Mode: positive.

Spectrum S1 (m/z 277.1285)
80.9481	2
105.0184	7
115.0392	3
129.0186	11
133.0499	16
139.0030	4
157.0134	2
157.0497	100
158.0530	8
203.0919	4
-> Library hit: Triethyl citrate; C12H20O7; [M+H]+; CCOC(=O)CC(O)(CC(=O)OCC)C(=O)OCC. Belongs to Organic acids and derivatives > Carboxylic acids and derivatives. RT 4.7 min.
Peak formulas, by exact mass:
- 105.0184 C3H5O4+
- 115.0392 C5H7O3+
- 129.0186 C5H5O4+
- 133.0499 C5H9O4+
- 157.0497 C7H9O4+
- 203.0919 C9H15O5+ loss of C3H6O2

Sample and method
Organism: Rattus norvegicus
Acquired on: Q Exactive
Sex: female
Project: Nicotine Feeding Response Metabolomics
